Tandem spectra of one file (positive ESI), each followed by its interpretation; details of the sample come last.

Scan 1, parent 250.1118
high, >33% | 182.0496 [C6H8N5S+ (loss of C5H8)]; 250.1120 [precursor]
mid, 8-33% | 69.0702 [C5H9+ (loss of C6H7N5S)]; 194.0495 [C7H8N5S+ (loss of C4H8)]
low, <8% | 134.0460; 165.0230; 183.0528
ID: The ion is C11H16N5S+. Confidence 1.00. RT 178 s.

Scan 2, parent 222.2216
high, >33% | 123.1168 [C9H15+ (loss of C6H13N)]; 149.1325 [C11H17+ (loss of C4H11N)]; 205.1951 [C15H25+ (loss of NH3)]
mid, 8-33% | 81.0700 [C6H9+ (loss of C9H19N)]; 95.0855 [C7H11+ (loss of C8H17N)]; 109.1012 [C8H13+ (loss of C7H15N)]; 135.1168 [C10H15+ (loss of C5H13N)]; 222.2217 [precursor]
low, <8% | 93.0699 [C7H9+ (loss of C8H19N)]; 97.1012 [C7H13+ (loss of C8H15N)]; 107.0855 [C8H11+ (loss of C7H17N)]; 121.1011 [C9H13+ (loss of C6H15N)]; 124.1201; 206.1983
ID: The ion is C15H28N+. Confidence 1.00. RT 180 s.

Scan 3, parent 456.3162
high, >33% | 59.0496 [C3H7O+]; 131.0703 [C6H11O3+]
mid, 8-33% | 103.0754 [C5H11O2+]
low, <8% | 57.0340; 117.0911 [C6H13O2+]; 132.0735; 175.1330; 189.1126; 447.3475
ID: Ion C21H46NO9+, likely [M+NH4]+ of C21H42O9; structure open. Likely class: Organooxygen compounds. Confidence 0.99. RT 181 s.
Ranked candidates for C21H42O9 [M+NH4]+: CC(O)COC(C)COC(C)COC(C)COC(C)COC(C)COC(C)C(=O)O (in silico) 0.15; CC(O)COC(C)COC(C)COC(C)COC(C)COC(C)COCCC(=O)O 0.05; other 0.80

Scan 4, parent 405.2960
high, >33% | 96.0445 [C5H6NO+]; 126.0552 [C6H8NO2+]; 144.0657 [C6H10NO3+]; 339.2657 [C19H35N2O3+ (loss of CH6O3)]
mid, 8-33% | 84.0445 [C4H6NO+]; 113.0709 [C5H9N2O+]; 322.2377 [C19H32NO3+ (loss of CH9NO3)]; 387.2860 [C20H39N2O5+ (loss of H2O)]; 405.2950 [precursor]
low, <8% | 69.0701 [C5H9+]; 95.0855 [C7H11+]; 137.0708 [C7H9N2O+]; 244.2267 [C14H30NO2+ (loss of C6H11NO4)]; 370.2602 [C20H36NO5+ (loss of H2O + NH3)]
ID: Ion C20H41N2O6+, likely [M+H]+ of C20H40N2O6; structure open. Confidence 0.91. RT 191 s.

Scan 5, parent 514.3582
high, >33% | 59.0496 [C3H7O+]; 131.0704 [C6H11O3+]
mid, 8-33% | 103.0754 [C5H11O2+]; 117.0910 [C6H13O2+]
low, <8% | 57.0340; 132.0737; 175.1330; 189.1122 [C9H17O4+]; 447.3479
ID: Ion C24H52NO10+, likely [M+NH4]+ of C24H48O10; structure open. Confidence 0.98. RT 195 s.
Ranked candidates for C24H48O10 [M+NH4]+: CC(O)COC(C)COC(C)COC(C)COC(C)COC(C)COC(C)COC(C)C(=O)O (in silico) 0.16; CC(O)COC(C)COC(C)COC(C)C(=O)OC(C)COC(C)COC(C)COC(C)CO 0.08; CC(O)COC(C)COC(C)COC(C)COC(C)COC(C)COC(C)COCCC(=O)O 0.04; other 0.72

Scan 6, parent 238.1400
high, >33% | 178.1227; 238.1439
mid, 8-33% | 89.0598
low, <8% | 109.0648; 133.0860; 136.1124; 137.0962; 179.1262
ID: No annotation. RT 199 s.

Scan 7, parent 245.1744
high, >33% | 81.0701 [C6H9+ (loss of C7H16O4)]; 83.0857 [C6H11+ (loss of C7H14O4)]; 95.0855 [C7H11+ (loss of C6H14O4)]; 97.1012 [C7H13+ (loss of C6H12O4)]; 107.0855 [C8H11+ (loss of C5H14O4)]; 163.1483 [C12H19+ (loss of CH6O4)]; 173.1326 [C13H17+ (loss of H8O4)]; 181.1587 [C12H21O+ (loss of CH2O2 + H2O)]; 245.1748 [precursor]
mid, 8-33% | 69.0702 [C5H9+ (loss of C8H16O4)]; 93.0699 [C7H9+ (loss of C6H16O4)]; 97.0649 [C6H9O+ (loss of C7H16O3)]; 121.1013 [C9H13+ (loss of C4H12O4)]; 198.2216
ID: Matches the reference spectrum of Brassylic acid. Formula C13H24O4, ion [M+H]+, structure O=C(O)CCCCCCCCCCCC(=O)O. Chain isomers are possible. Belongs to Lipids and lipid-like molecules > Fatty Acyls. RT 205 s.

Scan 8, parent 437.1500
high, >33% | 207.0919 [C14H11N2+]; 235.0980 [C14H11N4+ (*Cc1ccc(-c2ccccc2-c2nn[nH]n2)cc1)]
mid, 8-33% | 180.0809 [C13H10N+]; 190.0652 [C14H8N+]; 203.0583 [C8H12ClN2O2+ (*n1c(CCCC)nc(Cl)c1C(=O)O)]; 206.0842 [C14H10N2+•]
low, <8% | 153.0704 [C12H9+]; 178.0778; 191.0720; 192.0679; 208.0948; 236.1015
ID: [M+H]+, C22H21ClN6O2, CCCCc1nc(Cl)c(C(=O)O)n1Cc1ccc(-c2ccccc2-c2nn[nH]n2)cc1, Losartan carboxylic acid [level 2]. RT 206 s.

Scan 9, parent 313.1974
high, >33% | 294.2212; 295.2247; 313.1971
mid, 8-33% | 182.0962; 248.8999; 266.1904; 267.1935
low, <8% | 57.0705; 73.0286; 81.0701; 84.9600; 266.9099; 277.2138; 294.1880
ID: Unassigned. RT 206 s.

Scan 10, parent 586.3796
high, >33% | 59.0496 [C3H7O+]; 131.0704 [C6H11O3+]
mid, 8-33% | 103.0754 [C5H11O2+]
low, <8% | 117.0908 [C6H13O2+]; 175.1331; 189.1122; 447.3463
ID: Ion C27H56NO12+, likely [M+NH4]+ of C27H52O12; structure open. Confidence 0.96. RT 208 s.

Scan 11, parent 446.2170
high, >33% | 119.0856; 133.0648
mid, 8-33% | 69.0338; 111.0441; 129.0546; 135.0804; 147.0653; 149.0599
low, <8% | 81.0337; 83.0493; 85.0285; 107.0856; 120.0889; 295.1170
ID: No confident match or formula. RT 209 s.

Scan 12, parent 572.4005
high, >33% | 59.0496 [C3H7O+]; 131.0704 [C6H11O3+]
mid, 8-33% | 103.0755 [C5H11O2+]; 117.0910 [C6H13O2+]
low, <8% | 132.0738; 175.1332; 189.1119 [C9H17O4+]; 447.3488
ID: Ion C27H58NO11+, likely [M+NH4]+ of C27H54O11; structure open. Confidence 0.99. RT 209 s.
Ranked candidates for C27H54O11 [M+NH4]+: CC(O)COC(C)COC(C)COC(C)COC(C)COC(C)COC(C)COC(C)COC(C)C(=O)O (in silico) 0.10; CC(O)COC(C)COC(C)COC(C)C(=O)OC(C)COC(C)COC(C)COC(C)COC(C)CO 0.08; CC(O)COC(C)COC(C)COC(C)COC(C)COC(C)COC(C)COC(C)COCCC(=O)O 0.07; other 0.75

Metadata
Source given for the study: environmental samples
Mass spectrometer: Q Exactive
Preparation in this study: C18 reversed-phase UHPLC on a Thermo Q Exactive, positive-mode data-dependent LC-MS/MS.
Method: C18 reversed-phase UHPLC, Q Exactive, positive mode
Project: EMP 500 Metabolomics
